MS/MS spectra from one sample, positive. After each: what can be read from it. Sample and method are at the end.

spec = Spectrum(spectrum=1, precursorCharge="1+", selectedIonMz=962.9132, Mz=[57.0691, 59.0601, 71.0857, 81.0690, 85.1018, 95.0859, 151.1474, 577.5195, 578.5208, 579.5241, 605.5484, 606.5519, 607.5629, 633.5828, 661.6122, 662.6140, 663.6289, 664.6309, 665.6318, 689.6431, 690.6474, 691.6512], rel=[11, 7, 15, 7, 10, 7, 7, 100, 52, 15, 26, 8, 6, 15, 28, 20, 91, 53, 11, 70, 49, 8], annotation=["C4H9+", "", "C5H11+", "C6H9+", "C6H13+", "C7H11+", "C11H19+", "C37H69O4+", "", "", "C39H73O4+", "", "C39H75O4+", "C41H77O4+", "C43H81O4+", "", "C43H83O4+", "", "", "C45H85O4+", "", ""])
Call: Lipid: TG 58:1 (C61H116O6, [M+NH4]+). Retention 722 s.

spec = Spectrum(spectrum=2, precursorCharge="1+", selectedIonMz=988.9290, Mz=[59.0600, 71.0851, 80.9462, 109.0982, 263.2365, 370.3341, 575.5031, 576.5034, 603.5320, 604.5356, 631.5750, 632.5657, 659.5977, 661.6078, 687.6279, 688.6307, 689.6450, 690.6507, 691.6597, 692.6609, 715.6564, 988.9266], rel=[12, 1, 1, 1, 2, 1, 2, 2, 16, 5, 1, 2, 2, 1, 6, 3, 9, 5, 9, 3, 1, 100], annotation=["", "C5H11+", "", "", "C18H31O+", "", "C37H67O4+", "", "C39H71O4+", "", "", "", "C43H79O4+", "", "C45H83O4+", "", "C45H85O4+", "", "C45H87O4+", "", "C47H87O4+", "precursor"])
Call: Lipid: TG 60:2 (C63H118O6, [M+NH4]+). Retention 723 s.

spec = Spectrum(spectrum=3, precursorCharge="1+", selectedIonMz=894.8870, Mz=[57.0339, 85.1024, 509.4905, 510.4912, 537.5236, 538.5290, 539.5353, 565.5563, 566.5584, 593.5867, 594.5892, 607.5685, 621.6173, 622.6199, 623.6338, 635.5981, 636.6052, 649.6511, 877.8583, 878.8594, 879.8669, 894.8881], rel=[9, 6, 15, 7, 75, 38, 7, 100, 40, 56, 26, 10, 61, 37, 8, 23, 8, 9, 22, 15, 7, 29], annotation=["C3H5O+", "", "C33H65O3+", "", "C35H69O3+", "", "", "C37H73O3+", "", "C39H77O3+", "", "", "C41H81O3+", "", "C41H83O3+", "", "", "", "C57H113O5+", "", "", "precursor"])
Call: Ion C57H116NO5+, likely [M+NH4]+ of C57H112O5; structure open. Class: Glycerolipids. Estimated probability 0.96. Retention 725 s.

spec = Spectrum(spectrum=4, precursorCharge="1+", selectedIonMz=922.9172, Mz=[125.1311, 171.1212, 351.2842, 371.1034, 537.5209, 538.5246, 538.5568, 565.5549, 566.5590, 593.5873, 594.5869, 621.6154, 622.6225, 649.6011, 649.6469, 650.6506, 651.6501, 652.6733, 663.6222, 905.8946, 906.8986, 922.9151], rel=[6, 8, 8, 9, 64, 22, 13, 47, 26, 100, 46, 42, 9, 8, 63, 24, 13, 6, 28, 15, 19, 72], annotation=["", "", "", "", "C35H69O3+", "", "C35H72NO2+", "C37H73O3+", "", "C39H77O3+", "", "C41H81O3+", "", "", "C43H85O3+", "", "", "", "", "", "", "precursor"])
Call: Tentative composition C59H120NO5+. Retention 731 s.

spec = Spectrum(spectrum=5, precursorCharge="1+", selectedIonMz=247.1669, Mz=[60.0550, 66.0322, 67.0404, 69.0417, 80.0499, 82.0706, 83.0612, 84.0444, 107.0700, 120.0779, 122.0837, 124.0869, 125.0907, 131.0590, 148.0858, 160.0857, 162.1024, 163.0963, 164.1190, 188.0926, 190.0867, 234.0895], rel=[5, 10, 5, 4, 12, 6, 7, 5, 9, 5, 4, 100, 7, 4, 37, 8, 4, 12, 5, 4, 5, 5], annotation=["", "", "", "", "C5H6N+", "", "", "", "", "", "", "C6H10N3+", "", "", "C8H10N3+", "C9H10N3+", "C9H12N3+", "", "", "", "", ""])
Call: The ion is C12H19N6+. Estimated probability 0.98. Retention 756 s.

spec = Spectrum(spectrum=6, precursorCharge="1+", selectedIonMz=102.0912, Mz=[58.0651, 59.0608, 60.0789, 61.0395, 61.0644, 72.0801, 74.0965, 75.0994, 77.0354, 102.0922], rel=[72, 91, 31, 9, 28, 28, 100, 13, 5, 29], annotation=["C3H8N+", "", "", "", "", "C4H10N+", "C4H12N+", "", "", "precursor"])
Call: The ion is C5H12NO+. Estimated probability 0.99. Retention 800 s.

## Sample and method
Sample metadata: method: lipidomics CSH positive MS/MS; run type: pooled QC
Data set: Metabolomics Workbench ST000354 - GNPS - Metabolite comparison of mouse gastric tissue and glands
